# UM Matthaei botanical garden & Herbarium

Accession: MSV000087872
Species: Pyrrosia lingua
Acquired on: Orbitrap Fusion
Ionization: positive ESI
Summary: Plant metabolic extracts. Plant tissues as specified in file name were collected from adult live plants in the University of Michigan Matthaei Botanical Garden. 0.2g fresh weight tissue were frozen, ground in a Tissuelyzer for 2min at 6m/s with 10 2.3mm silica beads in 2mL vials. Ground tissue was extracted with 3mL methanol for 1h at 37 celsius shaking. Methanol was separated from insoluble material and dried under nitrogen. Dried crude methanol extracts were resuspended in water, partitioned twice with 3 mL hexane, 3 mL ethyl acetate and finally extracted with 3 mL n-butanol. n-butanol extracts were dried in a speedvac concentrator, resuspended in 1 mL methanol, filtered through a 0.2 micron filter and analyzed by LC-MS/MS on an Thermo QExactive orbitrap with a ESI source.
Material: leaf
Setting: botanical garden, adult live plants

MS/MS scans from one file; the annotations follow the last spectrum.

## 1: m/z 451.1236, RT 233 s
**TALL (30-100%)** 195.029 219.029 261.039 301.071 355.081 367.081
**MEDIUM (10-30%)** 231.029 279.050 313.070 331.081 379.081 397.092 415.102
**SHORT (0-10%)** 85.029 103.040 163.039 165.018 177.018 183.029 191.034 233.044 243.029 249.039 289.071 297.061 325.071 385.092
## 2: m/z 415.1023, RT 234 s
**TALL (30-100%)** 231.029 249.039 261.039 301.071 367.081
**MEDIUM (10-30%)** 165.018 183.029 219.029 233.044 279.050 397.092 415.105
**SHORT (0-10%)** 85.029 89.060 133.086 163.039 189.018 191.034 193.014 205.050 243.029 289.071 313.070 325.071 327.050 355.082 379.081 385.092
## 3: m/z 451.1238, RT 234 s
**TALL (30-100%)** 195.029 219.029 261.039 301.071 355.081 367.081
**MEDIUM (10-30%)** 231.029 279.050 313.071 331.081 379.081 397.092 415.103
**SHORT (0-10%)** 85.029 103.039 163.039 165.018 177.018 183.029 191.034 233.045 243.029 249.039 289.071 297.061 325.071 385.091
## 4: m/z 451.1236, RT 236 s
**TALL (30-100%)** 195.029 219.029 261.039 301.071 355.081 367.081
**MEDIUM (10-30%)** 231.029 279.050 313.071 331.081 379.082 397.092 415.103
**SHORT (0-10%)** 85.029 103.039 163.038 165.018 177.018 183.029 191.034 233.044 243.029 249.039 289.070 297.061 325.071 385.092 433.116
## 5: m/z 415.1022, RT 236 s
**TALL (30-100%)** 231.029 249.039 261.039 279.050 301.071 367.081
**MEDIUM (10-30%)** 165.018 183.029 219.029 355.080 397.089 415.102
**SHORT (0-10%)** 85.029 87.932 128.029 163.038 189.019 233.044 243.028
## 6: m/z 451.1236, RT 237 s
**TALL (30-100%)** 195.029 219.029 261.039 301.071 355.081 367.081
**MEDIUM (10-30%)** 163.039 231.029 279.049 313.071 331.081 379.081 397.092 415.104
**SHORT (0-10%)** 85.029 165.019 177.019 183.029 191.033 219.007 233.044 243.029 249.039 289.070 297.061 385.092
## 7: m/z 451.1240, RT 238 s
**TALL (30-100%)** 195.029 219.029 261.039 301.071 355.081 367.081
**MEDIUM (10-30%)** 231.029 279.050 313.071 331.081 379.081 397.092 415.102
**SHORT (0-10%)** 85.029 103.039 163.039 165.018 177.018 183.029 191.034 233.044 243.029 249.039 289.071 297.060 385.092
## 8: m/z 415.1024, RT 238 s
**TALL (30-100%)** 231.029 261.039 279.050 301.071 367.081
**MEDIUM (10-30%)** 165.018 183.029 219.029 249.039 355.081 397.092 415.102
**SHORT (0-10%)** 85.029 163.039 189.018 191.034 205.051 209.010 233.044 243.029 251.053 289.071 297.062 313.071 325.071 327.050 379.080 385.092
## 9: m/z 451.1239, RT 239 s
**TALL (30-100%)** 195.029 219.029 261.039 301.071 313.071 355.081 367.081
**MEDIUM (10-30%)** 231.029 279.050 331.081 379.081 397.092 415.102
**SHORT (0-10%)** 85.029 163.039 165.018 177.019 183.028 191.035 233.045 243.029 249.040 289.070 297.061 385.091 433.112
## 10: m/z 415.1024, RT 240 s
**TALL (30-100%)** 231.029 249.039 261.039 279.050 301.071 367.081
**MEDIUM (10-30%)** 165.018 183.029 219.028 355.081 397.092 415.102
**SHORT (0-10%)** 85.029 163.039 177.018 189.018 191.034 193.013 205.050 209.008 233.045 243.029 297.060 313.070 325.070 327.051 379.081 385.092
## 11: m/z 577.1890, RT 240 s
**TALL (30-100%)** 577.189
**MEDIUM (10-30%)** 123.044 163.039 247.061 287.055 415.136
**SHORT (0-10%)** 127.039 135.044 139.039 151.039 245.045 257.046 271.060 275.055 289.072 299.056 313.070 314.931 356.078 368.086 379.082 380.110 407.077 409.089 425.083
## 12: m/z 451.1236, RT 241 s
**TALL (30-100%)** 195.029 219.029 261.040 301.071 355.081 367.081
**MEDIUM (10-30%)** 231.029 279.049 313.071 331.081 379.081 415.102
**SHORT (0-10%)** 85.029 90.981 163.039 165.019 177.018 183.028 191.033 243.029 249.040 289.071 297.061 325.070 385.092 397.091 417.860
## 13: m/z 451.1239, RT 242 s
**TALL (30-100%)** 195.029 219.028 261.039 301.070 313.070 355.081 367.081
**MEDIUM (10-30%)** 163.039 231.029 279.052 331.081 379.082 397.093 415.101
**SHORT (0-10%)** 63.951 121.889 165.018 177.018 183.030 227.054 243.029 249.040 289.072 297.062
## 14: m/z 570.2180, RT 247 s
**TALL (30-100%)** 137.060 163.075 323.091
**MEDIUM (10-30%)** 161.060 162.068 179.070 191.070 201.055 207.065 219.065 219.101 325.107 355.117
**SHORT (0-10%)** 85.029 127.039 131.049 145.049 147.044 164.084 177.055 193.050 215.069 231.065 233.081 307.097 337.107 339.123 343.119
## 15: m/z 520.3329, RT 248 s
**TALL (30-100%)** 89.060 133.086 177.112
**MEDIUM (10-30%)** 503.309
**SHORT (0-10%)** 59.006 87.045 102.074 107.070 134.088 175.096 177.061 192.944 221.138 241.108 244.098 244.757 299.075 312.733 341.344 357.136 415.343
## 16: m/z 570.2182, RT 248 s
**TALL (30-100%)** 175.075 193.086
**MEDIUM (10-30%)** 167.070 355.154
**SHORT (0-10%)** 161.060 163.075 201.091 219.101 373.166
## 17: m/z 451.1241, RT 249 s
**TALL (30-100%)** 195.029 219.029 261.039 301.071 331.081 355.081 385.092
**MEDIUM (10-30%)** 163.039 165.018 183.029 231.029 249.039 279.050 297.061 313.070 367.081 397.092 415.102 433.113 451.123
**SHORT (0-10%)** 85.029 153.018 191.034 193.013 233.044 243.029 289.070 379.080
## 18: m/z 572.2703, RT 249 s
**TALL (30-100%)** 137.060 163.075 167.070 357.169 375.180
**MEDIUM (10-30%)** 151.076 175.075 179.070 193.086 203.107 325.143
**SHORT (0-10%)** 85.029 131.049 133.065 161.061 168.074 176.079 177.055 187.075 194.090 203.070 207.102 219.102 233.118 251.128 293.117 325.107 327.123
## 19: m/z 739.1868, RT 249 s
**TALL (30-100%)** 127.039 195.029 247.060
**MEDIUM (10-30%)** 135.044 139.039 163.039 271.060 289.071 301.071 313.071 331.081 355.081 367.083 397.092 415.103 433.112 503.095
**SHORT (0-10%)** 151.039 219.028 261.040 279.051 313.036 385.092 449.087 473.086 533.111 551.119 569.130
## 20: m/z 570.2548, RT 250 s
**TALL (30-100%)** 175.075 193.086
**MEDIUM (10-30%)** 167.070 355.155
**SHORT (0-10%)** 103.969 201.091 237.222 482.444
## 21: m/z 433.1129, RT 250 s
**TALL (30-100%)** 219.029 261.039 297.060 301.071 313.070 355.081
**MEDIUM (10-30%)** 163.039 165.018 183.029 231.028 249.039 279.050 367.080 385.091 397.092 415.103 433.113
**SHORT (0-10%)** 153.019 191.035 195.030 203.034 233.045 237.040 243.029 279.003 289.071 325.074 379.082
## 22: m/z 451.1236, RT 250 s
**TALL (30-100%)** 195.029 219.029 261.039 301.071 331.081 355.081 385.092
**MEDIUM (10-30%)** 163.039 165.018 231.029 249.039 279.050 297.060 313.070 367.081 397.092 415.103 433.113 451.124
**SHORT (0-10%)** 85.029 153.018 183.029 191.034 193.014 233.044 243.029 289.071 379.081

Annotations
1 (451.1236): C21H22O11, [M+H]+: 2-(3,4-dihydroxyphenyl)-5,7-dihydroxy-6-[3,4,5-trihydroxy-6-(hydroxymethyl)oxan-2-yl]-2,3-dihydrochromen-4-one or an isomer (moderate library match). C1(O)C(c2c(O)cc3c(c2O)C(=O)CC(c2ccc(O)c(O)c2)O3)OC(CO)C(O)C1O.
Peaks:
- 85.029 C4H5O2+
- 163.039 C9H7O3+
- 165.018 C8H5O4+
- 177.018 C9H5O4+
- 183.029 C8H7O5+
- 191.034 C10H7O4+
- 195.029 C9H7O5+
- 219.029 C11H7O5+
- 231.029 C12H7O5+
- 233.044 C12H9O5+
- 243.029 C13H7O5+
- 249.039 C12H9O6+
- 261.039 C13H9O6+
- 279.050 C13H11O7+
- 289.071 C15H13O6+
- 301.071 C16H13O6+
- 313.070 C17H13O6+
- 331.081 C17H15O7+
- 355.081 C19H15O7+ (C2H8O4 lost)
- 367.081 C20H15O7+ (CH8O4 lost)
- 379.081 C21H15O7+ (H8O4 lost)
- 385.092 C20H17O8+ (CH6O3 lost)
- 397.092 C21H17O8+ (3 H2O lost)
- 415.102 C21H19O9+ (2 H2O lost)
2 (415.1023): The ion is C21H19O9+. Class: Flavonoids.
Peaks:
- 85.029 C4H5O2+
- 89.060 C4H9O2+
- 163.039 C9H7O3+
- 165.018 C8H5O4+
- 183.029 C8H7O5+
- 191.034 C10H7O4+
- 219.029 C11H7O5+
- 231.029 C12H7O5+
- 233.044 C12H9O5+
- 243.029 C13H7O5+
- 249.039 C12H9O6+
- 261.039 C13H9O6+
- 279.050 C13H11O7+
- 301.071 C16H13O6+
- 355.082 C19H15O7+ (C2H4O2 lost)
- 367.081 C20H15O7+ (CH4O2 lost)
- 385.092 C20H17O8+ (CH2O lost)
- 397.092 C21H17O8+ (H2O lost)
- 415.105 C21H19O9+ (precursor)
3 (451.1238): Putatively 2-(3,4-dihydroxyphenyl)-5,7-dihydroxy-6-[3,4,5-trihydroxy-6-(hydroxymethyl)oxan-2-yl]-2,3-dihydrochromen-4-one (C21H22O11, [M+H]+): C1(O)C(O)C(CO)OC(c2c(O)cc3c(c2O)C(=O)CC(c2ccc(O)c(O)c2)O3)C1O No standard was run, so an isomer is possible. Class: Flavonoids.
Peaks:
- 85.029 C4H5O2+
- 163.039 C9H7O3+
- 165.018 C8H5O4+
- 177.018 C9H5O4+
- 183.029 C8H7O5+
- 191.034 C10H7O4+
- 195.029 C9H7O5+
- 219.029 C11H7O5+
- 231.029 C12H7O5+
- 233.045 C12H9O5+
- 243.029 C13H7O5+
- 249.039 C12H9O6+
- 261.039 C13H9O6+
- 279.050 C13H11O7+
- 289.071 C15H13O6+ from *c1c(O)cc2c(c1O)C(=O)CC(c1ccc(O)c(O)c1)O2
- 301.071 C16H13O6+
- 313.071 C17H13O6+
- 331.081 C17H15O7+
- 355.081 C19H15O7+ (C2H8O4 lost)
- 367.081 C20H15O7+ (CH8O4 lost)
- 379.081 C21H15O7+ (H8O4 lost)
- 385.091 C20H17O8+ (CH6O3 lost)
- 397.092 C21H17O8+ (3 H2O lost)
- 415.103 C21H19O9+ (2 H2O lost)
4 (451.1236): C21H22O11, [M+H]+: 2-(3,4-dihydroxyphenyl)-5,7-dihydroxy-6-[3,4,5-trihydroxy-6-(hydroxymethyl)oxan-2-yl]-2,3-dihydrochromen-4-one or an isomer (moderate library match). O=C1CC(c2ccc(O)c(O)c2)Oc2cc(O)c(C3OC(CO)C(O)C(O)C3O)c(O)c21.
Peaks:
- 85.029 C4H5O2+
- 163.038 C9H7O3+
- 165.018 C8H5O4+
- 177.018 C9H5O4+
- 183.029 C8H7O5+
- 191.034 C10H7O4+
- 195.029 C9H7O5+
- 219.029 C11H7O5+
- 231.029 C12H7O5+
- 233.044 C12H9O5+
- 243.029 C13H7O5+
- 261.039 C13H9O6+
- 279.050 C13H11O7+
- 289.070 C15H13O6+
- 301.071 C16H13O6+
- 313.071 C17H13O6+
- 331.081 C17H15O7+
- 355.081 C19H15O7+ (C2H8O4 lost)
- 367.081 C20H15O7+ (CH8O4 lost)
- 379.082 C21H15O7+ (H8O4 lost)
- 385.092 C20H17O8+ (CH6O3 lost)
- 397.092 C21H17O8+ (3 H2O lost)
- 415.103 C21H19O9+ (2 H2O lost)
5 (415.1022): The ion is C21H19O9+.
Peaks:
- 85.029 C4H5O2+
- 163.038 C9H7O3+
- 165.018 C8H5O4+
- 183.029 C8H7O5+
- 219.029 C11H7O5+
- 231.029 C12H7O5+
- 233.044 C12H9O5+
- 249.039 C12H9O6+
- 261.039 C13H9O6+
- 279.050 C13H11O7+
- 301.071 C16H13O6+
- 367.081 C20H15O7+ (CH4O2 lost)
- 415.102 C21H19O9+ (precursor)
6 (451.1236): Level 3: C21H22O11 | [M+H]+ | 2-(3,4-dihydroxyphenyl)-5,7-dihydroxy-6-[3,4,5-trihydroxy-6-(hydroxymethyl)oxan-2-yl]-2,3-dihydrochromen-4-one or isomer | O=C1CC(c2ccc(O)c(O)c2)Oc2cc(O)c(C3OC(CO)C(O)C(O)C3O)c(O)c21.
Peaks:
- 85.029 C4H5O2+
- 163.039 C9H7O3+
- 165.019 C8H5O4+
- 177.019 C9H5O4+
- 183.029 C8H7O5+
- 191.033 C10H7O4+
- 195.029 C9H7O5+
- 219.029 C11H7O5+
- 231.029 C12H7O5+
- 233.044 C12H9O5+
- 243.029 C13H7O5+
- 249.039 C12H9O6+
- 261.039 C13H9O6+
- 289.070 C15H13O6+
- 301.071 C16H13O6+
- 313.071 C17H13O6+
- 331.081 C17H15O7+
- 355.081 C19H15O7+ (C2H8O4 lost)
- 367.081 C20H15O7+ (CH8O4 lost)
- 379.081 C21H15O7+ (H8O4 lost)
- 385.092 C20H17O8+ (CH6O3 lost)
- 397.092 C21H17O8+ (3 H2O lost)
- 415.104 C21H19O9+ (2 H2O lost)
7 (451.1240): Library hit: 2-(3,4-dihydroxyphenyl)-5,7-dihydroxy-6-[3,4,5-trihydroxy-6-(hydroxymethyl)oxan-2-yl]-2,3-dihydrochromen-4-one; C21H22O11; [M+H]+; OCC1OC(c2c(O)cc3c(c2O)C(=O)CC(c2ccc(O)c(O)c2)O3)C(O)C(O)C1O.
Peaks:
- 85.029 C4H5O2+
- 163.039 C9H7O3+
- 165.018 C8H5O4+
- 177.018 C9H5O4+
- 183.029 C8H7O5+
- 191.034 C10H7O4+
- 195.029 C9H7O5+
- 219.029 C11H7O5+
- 231.029 C12H7O5+
- 233.044 C12H9O5+
- 243.029 C13H7O5+
- 249.039 C12H9O6+
- 261.039 C13H9O6+
- 279.050 C13H11O7+
- 289.071 C15H13O6+ from *c1c(O)cc2c(c1O)C(=O)CC(c1ccc(O)c(O)c1)O2
- 301.071 C16H13O6+
- 313.071 C17H13O6+
- 331.081 C17H15O7+
- 355.081 C19H15O7+ (C2H8O4 lost)
- 367.081 C20H15O7+ (CH8O4 lost)
- 379.081 C21H15O7+ (H8O4 lost)
- 385.092 C20H17O8+ (CH6O3 lost)
- 397.092 C21H17O8+ (3 H2O lost)
- 415.102 C21H19O9+ (2 H2O lost)
8 (415.1024): The ion is C21H19O9+. Class: Flavonoids. Estimated probability 1.00.
Peaks:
- 85.029 C4H5O2+
- 163.039 C9H7O3+
- 165.018 C8H5O4+
- 183.029 C8H7O5+
- 191.034 C10H7O4+
- 219.029 C11H7O5+
- 231.029 C12H7O5+
- 233.044 C12H9O5+
- 243.029 C13H7O5+
- 249.039 C12H9O6+
- 261.039 C13H9O6+
- 279.050 C13H11O7+
- 301.071 C16H13O6+
- 313.071 C17H13O6+
- 325.071 C18H13O6+ (C3H6O3 lost)
- 355.081 C19H15O7+ (C2H4O2 lost)
- 367.081 C20H15O7+ (CH4O2 lost)
- 385.092 C20H17O8+ (CH2O lost)
- 397.092 C21H17O8+ (H2O lost)
- 415.102 C21H19O9+ (precursor)
9 (451.1239): [M+H]+ of C21H22O11. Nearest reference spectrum 2-(3,4-dihydroxyphenyl)-5,7-dihydroxy-6-[3,4,5-trihydroxy-6-(hydroxymethyl)oxan-2-yl]-2,3-dihydrochromen-4-one, O=C1CC(c2ccc(O)c(O)c2)Oc2cc(O)c(C3OC(CO)C(O)C(O)C3O)c(O)c21; the fit is partial, so an isomer is as likely.
Peaks:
- 85.029 C4H5O2+
- 163.039 C9H7O3+
- 165.018 C8H5O4+
- 177.019 C9H5O4+
- 183.028 C8H7O5+
- 191.035 C10H7O4+
- 195.029 C9H7O5+
- 219.029 C11H7O5+
- 231.029 C12H7O5+
- 233.045 C12H9O5+
- 243.029 C13H7O5+
- 249.040 C12H9O6+
- 261.039 C13H9O6+
- 279.050 C13H11O7+
- 301.071 C16H13O6+
- 313.071 C17H13O6+
- 331.081 C17H15O7+
- 355.081 C19H15O7+ (C2H8O4 lost)
- 367.081 C20H15O7+ (CH8O4 lost)
- 379.081 C21H15O7+ (H8O4 lost)
- 397.092 C21H17O8+ (3 H2O lost)
- 415.102 C21H19O9+ (2 H2O lost)
- 433.112 C21H21O10+ (H2O lost)
10 (415.1024): The ion is C21H19O9+. Class: Flavonoids. Estimated probability 1.00.
Peaks:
- 85.029 C4H5O2+
- 163.039 C9H7O3+
- 165.018 C8H5O4+
- 183.029 C8H7O5+
- 191.034 C10H7O4+
- 193.013 C9H5O5+
- 219.028 C11H7O5+
- 231.029 C12H7O5+
- 233.045 C12H9O5+
- 243.029 C13H7O5+
- 249.039 C12H9O6+
- 261.039 C13H9O6+
- 279.050 C13H11O7+
- 301.071 C16H13O6+
- 313.070 C17H13O6+
- 325.070 C18H13O6+ (C3H6O3 lost)
- 355.081 C19H15O7+ (C2H4O2 lost)
- 367.081 C20H15O7+ (CH4O2 lost)
- 385.092 C20H17O8+ (CH2O lost)
- 397.092 C21H17O8+ (H2O lost)
- 415.102 C21H19O9+ (precursor)
11 (577.1890): C26H34NaO13+; most likely C26H34O13 as [M+Na]+. No structure assigned.
Peaks:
- 123.044 C7H7O2+
- 127.039 C6H7O3+
- 135.044 C8H7O2+
- 139.039 C7H7O3+
- 151.039 C8H7O3+
- 163.039 C9H7O3+
- 245.045 C13H9O5+
- 247.061 C13H11O5+
- 257.046 C14H9O5+
- 271.060 C15H11O5+
- 275.055 C14H11O6+
- 287.055 C15H11O6+
- 289.072 C15H13O6+
- 299.056 C16H11O6+
- 313.070 C17H13O6+
- 368.086 C18H17NaO7+•
- 380.110 C18H20O9+•
- 415.136 C20H24NaO8+
- 577.189 C26H34NaO13+ (precursor)
12 (451.1236): Tentative: 2-(3,4-dihydroxyphenyl)-5,7-dihydroxy-6-[3,4,5-trihydroxy-6-(hydroxymethyl)oxan-2-yl]-2,3-dihydrochromen-4-one (C21H22O11, [M+H]+), O=C1CC(c2ccc(O)c(O)c2)Oc2cc(O)c(C3OC(CO)C(O)C(O)C3O)c(O)c21, or a close isomer. (Phenylpropanoids and polyketides > Flavonoids).
Peaks:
- 85.029 C4H5O2+
- 163.039 C9H7O3+
- 165.019 C8H5O4+
- 177.018 C9H5O4+
- 183.028 C8H7O5+
- 195.029 C9H7O5+
- 219.029 C11H7O5+
- 231.029 C12H7O5+
- 243.029 C13H7O5+
- 249.040 C12H9O6+
- 261.040 C13H9O6+
- 289.071 C15H13O6+
- 301.071 C16H13O6+
- 313.071 C17H13O6+
- 331.081 C17H15O7+
- 355.081 C19H15O7+ (C2H8O4 lost)
- 367.081 C20H15O7+ (CH8O4 lost)
- 379.081 C21H15O7+ (H8O4 lost)
- 385.092 C20H17O8+ (CH6O3 lost)
- 415.102 C21H19O9+ (2 H2O lost)
13 (451.1239): C21H22O11, [M+H]+: 2-(3,4-dihydroxyphenyl)-5,7-dihydroxy-6-[3,4,5-trihydroxy-6-(hydroxymethyl)oxan-2-yl]-2,3-dihydrochromen-4-one or an isomer (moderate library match). O=C1CC(c2ccc(O)c(O)c2)Oc2cc(O)c(C3OC(CO)C(O)C(O)C3O)c(O)c21.
Peaks:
- 163.039 C9H7O3+
- 165.018 C8H5O4+
- 177.018 C9H5O4+
- 183.030 C8H7O5+
- 195.029 C9H7O5+
- 219.028 C11H7O5+
- 231.029 C12H7O5+
- 243.029 C13H7O5+
- 249.040 C12H9O6+
- 279.052 C13H11O7+
- 289.072 C15H13O6+
- 301.070 C16H13O6+
- 313.070 C17H13O6+
- 331.081 C17H15O7+
- 355.081 C19H15O7+ (C2H8O4 lost)
- 367.081 C20H15O7+ (CH8O4 lost)
- 379.082 C21H15O7+ (H8O4 lost)
- 397.093 C21H17O8+ (3 H2O lost)
14 (570.2180): C26H36NO13+; most likely C26H32O13 as [M+NH4]+. No structure assigned. Estimated probability 0.99.
Peaks:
- 85.029 C4H5O2+
- 127.039 C6H7O3+
- 131.049 C9H7O+
- 137.060 C8H9O2+
- 145.049 C6H9O4+
- 147.044 C9H7O2+
- 161.060 C10H9O2+
- 162.068 C10H10O2+•
- 163.075 C10H11O2+
- 177.055 C10H9O3+
- 179.070 C10H11O3+
- 191.070 C11H11O3+
- 193.050 C10H9O4+
- 201.055 C12H9O3+
- 207.065 C11H11O4+
- 219.065 C12H11O4+
- 219.101 C13H15O3+
- 231.065 C13H11O4+
- 233.081 C13H13O4+
- 343.119 C19H19O6+
15 (520.3329): [M+NH4]+, C22H46O12, OCCOCCOCCOCCOCCOCCOCCOCCOCCOCCOCCO, undecaethylene glycol [level 2]. Belongs to Organic oxygen compounds > Organooxygen compounds.
Peaks:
- 87.045 C4H7O2+
- 89.060 C4H9O2+ from *CCOCCO
- 133.086 C6H13O3+ from *CCOCCOCCO
- 175.096 C8H15O4+
- 177.112 C8H17O4+ from *CCOCCOCCOCCO
- 221.138 C10H21O5+ from *CCOCCOCCOCCOCCO
- 503.309 C22H47O12+ (NH3 lost)
16 (570.2182): C26H36NO13+; most likely C26H32O13 as [M+NH4]+. No structure assigned.
Possible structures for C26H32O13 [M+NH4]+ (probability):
- Lactucaside, COc1cc(C2OC(OC3OC(CO)C(O)C(O)C3O)C3C(c4ccc(O)c(OC)c4)OC(O)C23)ccc1O (0.29)
- COc1cc(C(OC2OC(CO)C(O)C(O)C2O)C2COC(=O)C2C(O)c2ccc(O)cc2)cc(OC)c1O (0.06)
- none of these (0.65)
Peaks:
- 161.060 C10H9O2+
- 167.070 C9H11O3+
- 175.075 C11H11O2+
- 193.086 C11H13O3+
- 201.091 C13H13O2+
- 355.154 C21H23O5+
17 (451.1241): Formula C21H22O11, ion [M+H]+. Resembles 2-(3,4-dihydroxyphenyl)-5,7-dihydroxy-6-[3,4,5-trihydroxy-6-(hydroxymethyl)oxan-2-yl]-2,3-dihydrochromen-4-one (C(O)C1OC(c2c(O)cc3c(c2O)C(=O)CC(c2ccc(O)c(O)c2)O3)C(O)C(O)C1O) but not peak for peak; possibly an isomer. Class: Phenylpropanoids and polyketides > Flavonoids.
Peaks:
- 85.029 C4H5O2+
- 153.018 C7H5O4+
- 163.039 C9H7O3+
- 165.018 C8H5O4+
- 183.029 C8H7O5+
- 191.034 C10H7O4+
- 195.029 C9H7O5+
- 219.029 C11H7O5+
- 231.029 C12H7O5+
- 233.044 C12H9O5+
- 243.029 C13H7O5+
- 249.039 C12H9O6+
- 261.039 C13H9O6+
- 279.050 C13H11O7+
- 289.070 C15H13O6+
- 301.071 C16H13O6+
- 313.070 C17H13O6+
- 331.081 C17H15O7+
- 355.081 C19H15O7+ (C2H8O4 lost)
- 367.081 C20H15O7+ (CH8O4 lost)
- 379.080 C21H15O7+ (H8O4 lost)
- 385.092 C20H17O8+ (CH6O3 lost)
- 397.092 C21H17O8+ (3 H2O lost)
- 415.102 C21H19O9+ (2 H2O lost)
- 433.113 C21H21O10+ (H2O lost)
- 451.123 C21H23O11+ (precursor)
18 (572.2703): C27H42NO12+; most likely C27H38O12 as [M+NH4]+. No structure assigned. Class: Lignan glycosides.
Possible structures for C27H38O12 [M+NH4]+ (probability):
- COc1cc(CC(COC2OC(CO)C(O)C(O)C2O)C(CO)Cc2cc(OC)c(O)c(OC)c2)ccc1O (in silico) (0.11)
- COc1cc(CC(CO)C(COC2OC(CO)C(O)C(O)C2O)Cc2cc(OC)c(O)c(OC)c2)ccc1O (in silico) (0.06)
- none of these (0.83)
Peaks:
- 131.049 C9H7O+
- 133.065 C9H9O+
- 137.060 C8H9O2+
- 151.076 C9H11O2+
- 163.075 C10H11O2+
- 167.070 C9H11O3+
- 175.075 C11H11O2+
- 179.070 C10H11O3+
- 187.075 C12H11O2+
- 193.086 C11H13O3+
- 203.070 C12H11O3+
- 203.107 C13H15O2+
- 233.118 C14H17O3+
- 293.117 C19H17O3+
- 375.180 C21H27O6+
19 (739.1868): C36H35O17+; most likely C36H34O17 as [M+H]+. No structure assigned.
Peaks:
- 127.039 C6H7O3+
- 135.044 C8H7O2+
- 139.039 C7H7O3+
- 151.039 C8H7O3+
- 163.039 C9H7O3+
- 195.029 C9H7O5+
- 219.028 C11H7O5+
- 247.060 C13H11O5+
- 261.040 C13H9O6+
- 279.051 C13H11O7+
- 289.071 C15H13O6+
- 301.071 C16H13O6+
- 313.036 C16H9O7+
- 313.071 C17H13O6+
- 331.081 C17H15O7+
- 355.081 C19H15O7+
- 367.083 C20H15O7+
- 385.092 C20H17O8+
- 397.092 C21H17O8+
- 415.103 C21H19O9+
- 433.112 C21H21O10+
- 449.087 C24H17O9+
- 473.086 C26H17O9+
- 551.119 C28H23O12+
- 569.130 C28H25O13+
20 (570.2548): C27H40NO12+; most likely C27H36O12 as [M+NH4]+. No structure assigned.
Peaks:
- 167.070 C9H11O3+
- 175.075 C11H11O2+
- 193.086 C11H13O3+
- 201.091 C13H13O2+
21 (433.1129): The ion is C21H21O10+. Estimated probability 1.00.
Peaks:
- 163.039 C9H7O3+
- 165.018 C8H5O4+
- 183.029 C8H7O5+
- 191.035 C10H7O4+
- 219.029 C11H7O5+
- 231.028 C12H7O5+
- 237.040 C11H9O6+
- 243.029 C13H7O5+
- 249.039 C12H9O6+
- 261.039 C13H9O6+
- 279.050 C13H11O7+
- 289.071 C15H13O6+
- 297.060 C13H13O8+
- 301.071 C16H13O6+
- 313.070 C17H13O6+
- 355.081 C19H15O7+ (C2H6O3 lost)
- 379.082 C21H15O7+ (3 H2O lost)
- 397.092 C21H17O8+ (2 H2O lost)
- 415.103 C21H19O9+ (H2O lost)
- 433.113 C21H21O10+ (precursor)
22 (451.1236): Level 3: C21H22O11 | [M+H]+ | 2-(3,4-dihydroxyphenyl)-5,7-dihydroxy-6-[3,4,5-trihydroxy-6-(hydroxymethyl)oxan-2-yl]-2,3-dihydrochromen-4-one or isomer | O=C1CC(c2ccc(O)c(O)c2)Oc2cc(O)c(C3OC(CO)C(O)C(O)C3O)c(O)c21. Compound class: Flavonoids.
Peaks:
- 85.029 C4H5O2+
- 153.018 C7H5O4+
- 163.039 C9H7O3+
- 165.018 C8H5O4+
- 183.029 C8H7O5+
- 191.034 C10H7O4+
- 195.029 C9H7O5+
- 219.029 C11H7O5+
- 231.029 C12H7O5+
- 233.044 C12H9O5+
- 243.029 C13H7O5+
- 249.039 C12H9O6+
- 261.039 C13H9O6+
- 279.050 C13H11O7+
- 289.071 C15H13O6+
- 301.071 C16H13O6+
- 313.070 C17H13O6+
- 331.081 C17H15O7+
- 355.081 C19H15O7+ (C2H8O4 lost)
- 367.081 C20H15O7+ (CH8O4 lost)
- 379.081 C21H15O7+ (H8O4 lost)
- 385.092 C20H17O8+ (CH6O3 lost)
- 397.092 C21H17O8+ (3 H2O lost)
- 415.103 C21H19O9+ (2 H2O lost)
- 433.113 C21H21O10+ (H2O lost)
- 451.124 C21H23O11+ (precursor)
